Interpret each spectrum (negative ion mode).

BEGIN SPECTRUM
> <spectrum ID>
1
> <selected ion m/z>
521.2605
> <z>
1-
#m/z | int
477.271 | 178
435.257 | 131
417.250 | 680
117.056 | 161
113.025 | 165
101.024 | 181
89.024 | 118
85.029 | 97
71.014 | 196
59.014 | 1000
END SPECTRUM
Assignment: Ion formula C24H41O12-; adduct and structure open. Estimated probability 0.96. Collision energy 27.5.
Annotated peaks: 477.271: C23H41O10-; 417.250: C21H37O8-; 117.056: C5H9O3-; 113.025: C5H5O3-; 101.024: C4H5O3-; 89.024: C3H5O3-; 85.029: C4H5O2-; 71.014: C3H3O2-; 59.014: C2H3O2-

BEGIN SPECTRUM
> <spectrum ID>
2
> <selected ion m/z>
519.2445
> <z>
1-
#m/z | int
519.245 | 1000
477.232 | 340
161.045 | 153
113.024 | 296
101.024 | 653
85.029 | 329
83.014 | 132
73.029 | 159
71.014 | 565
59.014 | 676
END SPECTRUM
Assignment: Ion formula C24H39O12-; adduct and structure open. Estimated probability 1.00. Collision energy 27.5.
Annotated peaks: 519.245: C24H39O12- (precursor); 161.045: C6H9O5-; 113.024: C5H5O3-; 101.024: C4H5O3-; 85.029: C4H5O2-; 83.014: C4H3O2-; 73.029: C3H5O2-; 71.014: C3H3O2-; 59.014: C2H3O2-

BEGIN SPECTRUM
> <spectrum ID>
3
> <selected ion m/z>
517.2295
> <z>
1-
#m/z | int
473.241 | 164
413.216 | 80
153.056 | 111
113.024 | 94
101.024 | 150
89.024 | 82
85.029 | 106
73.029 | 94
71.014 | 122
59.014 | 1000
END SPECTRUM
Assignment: Likely formula C24H38O12 ([M-H]-, ion C24H37O12-). Estimated probability 0.85. Collision energy 27.5.
Annotated peaks: 473.241: C23H37O10-; 153.056: C8H9O3-; 113.024: C5H5O3-; 101.024: C4H5O3-; 89.024: C3H5O3-; 85.029: C4H5O2-; 73.029: C3H5O2-; 71.014: C3H3O2-; 59.014: C2H3O2-

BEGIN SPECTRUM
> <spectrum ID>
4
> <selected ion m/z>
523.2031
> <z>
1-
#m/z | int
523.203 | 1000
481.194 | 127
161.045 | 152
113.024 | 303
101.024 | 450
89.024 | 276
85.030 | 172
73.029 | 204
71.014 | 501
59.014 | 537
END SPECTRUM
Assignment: Ion formula C22H35O14-; adduct and structure open. Estimated probability 1.00. Collision energy 27.5.
Annotated peaks: 523.203: C22H35O14- (precursor); 481.194: C20H33O13-; 161.045: C6H9O5-; 113.024: C5H5O3-; 101.024: C4H5O3-; 89.024: C3H5O3-; 85.030: C4H5O2-; 73.029: C3H5O2-; 71.014: C3H3O2-; 59.014: C2H3O2-

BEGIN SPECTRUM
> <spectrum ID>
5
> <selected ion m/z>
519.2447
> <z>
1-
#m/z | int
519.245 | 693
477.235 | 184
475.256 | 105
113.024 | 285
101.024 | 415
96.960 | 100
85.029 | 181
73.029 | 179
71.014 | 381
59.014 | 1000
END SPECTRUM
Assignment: Ion formula C24H39O12-; adduct and structure open. Estimated probability 1.00. Collision energy 27.5.
Annotated peaks: 519.245: C24H39O12- (precursor); 477.235: C22H37O11-; 475.256: C23H39O10-; 113.024: C5H5O3-; 101.024: C4H5O3-; 85.029: C4H5O2-; 73.029: C3H5O2-; 71.014: C3H3O2-; 59.014: C2H3O2-

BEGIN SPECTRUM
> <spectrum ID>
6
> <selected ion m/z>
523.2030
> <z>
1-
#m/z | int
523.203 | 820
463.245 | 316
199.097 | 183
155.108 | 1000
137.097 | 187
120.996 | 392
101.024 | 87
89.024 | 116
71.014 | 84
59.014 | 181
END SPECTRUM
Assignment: Likely formula C22H36O14 ([M-H]-, ion C22H35O14-). Estimated probability 0.93. Collision energy 27.5.
Annotated peaks: 523.203: C22H35O14- (precursor); 199.097: C10H15O4-; 155.108: C9H15O2-; 137.097: C9H13O-; 101.024: C4H5O3-; 89.024: C3H5O3-; 71.014: C3H3O2-; 59.014: C2H3O2-
Candidates for C22H36O14 [M-H]-, with the chance of each: CC(=CCCC(C)CC(=O)O)C(=O)OCC1OC(OC2OC(CO)C(O)C(O)C2O)C(O)C(O)C1O (in silico) 0.06; CC(CC=CCC(C)C(=O)OCC1OC(OC2(CO)OC(CO)C(O)C2O)C(O)C(O)C1O)C(=O)O (in silico) 0.04; other 0.90

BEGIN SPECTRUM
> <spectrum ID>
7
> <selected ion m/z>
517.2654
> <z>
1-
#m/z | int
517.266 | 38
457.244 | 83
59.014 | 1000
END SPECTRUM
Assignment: Ion formula C25H41O11-; adduct and structure open. Estimated probability 0.96. Collision energy 27.5.
Annotated peaks: 517.266: C25H41O11- (precursor); 457.244: C23H37O9-; 59.014: C2H3O2-

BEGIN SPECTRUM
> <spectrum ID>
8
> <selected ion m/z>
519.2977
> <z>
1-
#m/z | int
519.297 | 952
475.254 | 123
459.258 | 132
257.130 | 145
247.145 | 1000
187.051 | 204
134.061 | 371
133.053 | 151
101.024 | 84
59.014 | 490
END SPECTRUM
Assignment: Likely formula C30H40N4O4 ([M-H]-, ion C30H39N4O4-). Estimated probability 0.99. Collision energy 27.5.
Annotated peaks: 519.297: C30H39N4O4- (precursor); 257.130: C15H17N2O2-; 247.145: C14H19N2O2-; 187.051: C10H7N2O2-; 134.061: C8H8NO-; 101.024: C4H5O3-; 59.014: C2H3O2-

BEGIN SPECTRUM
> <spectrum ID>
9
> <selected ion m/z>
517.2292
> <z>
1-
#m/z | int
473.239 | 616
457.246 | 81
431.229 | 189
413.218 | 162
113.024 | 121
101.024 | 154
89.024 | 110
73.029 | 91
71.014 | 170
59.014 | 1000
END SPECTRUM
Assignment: Ion formula C24H37O12-; adduct and structure open. Estimated probability 0.99. Collision energy 27.5.
Annotated peaks: 473.239: C23H37O10-; 431.229: C21H35O9-; 413.218: C21H33O8-; 113.024: C5H5O3-; 101.024: C4H5O3-; 89.024: C3H5O3-; 73.029: C3H5O2-; 71.014: C3H3O2-; 59.014: C2H3O2-

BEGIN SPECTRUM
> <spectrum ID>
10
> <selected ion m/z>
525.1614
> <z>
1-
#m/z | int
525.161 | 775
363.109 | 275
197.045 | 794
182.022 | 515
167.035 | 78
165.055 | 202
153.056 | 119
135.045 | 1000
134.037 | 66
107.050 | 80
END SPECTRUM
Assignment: Likely formula C24H30O13 ([M-H]-, ion C24H29O13-). Estimated probability 0.99. Collision energy 27.5.
Annotated peaks: 525.161: C24H29O13- (precursor); 363.109: C18H19O8-; 197.045: C9H9O5-; 182.022: C8H6O5-•; 167.035: C8H7O4-; 165.055: C9H9O3-; 153.056: C8H9O3-; 135.045: C8H7O2-; 107.050: C7H7O-

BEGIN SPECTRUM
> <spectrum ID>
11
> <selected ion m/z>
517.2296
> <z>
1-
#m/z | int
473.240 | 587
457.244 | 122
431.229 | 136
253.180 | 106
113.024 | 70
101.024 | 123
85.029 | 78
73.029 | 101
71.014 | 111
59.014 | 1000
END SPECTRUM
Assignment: Ion formula C24H37O12-; adduct and structure open. Estimated probability 0.99. Collision energy 27.5.
Annotated peaks: 473.240: C23H37O10-; 431.229: C21H35O9-; 113.024: C5H5O3-; 101.024: C4H5O3-; 85.029: C4H5O2-; 73.029: C3H5O2-; 71.014: C3H3O2-; 59.014: C2H3O2-

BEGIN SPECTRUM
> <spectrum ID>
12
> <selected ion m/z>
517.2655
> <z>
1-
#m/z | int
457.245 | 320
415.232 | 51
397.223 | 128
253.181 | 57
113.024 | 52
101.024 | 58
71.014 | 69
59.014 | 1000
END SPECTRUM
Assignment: Ion formula C25H41O11-; adduct and structure open. Estimated probability 0.96. Collision energy 27.5.
Annotated peaks: 457.245: C23H37O9-; 397.223: C21H33O7-; 253.181: C15H25O3-; 113.024: C5H5O3-; 101.024: C4H5O3-; 71.014: C3H3O2-; 59.014: C2H3O2-

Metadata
Organism listed for the study: Selaginella moellendorffii
Mass spectrometer: Q Exactive
Title: Reference metabolome of Selaginella moellendorffii, several tissues, redundant spectra removed
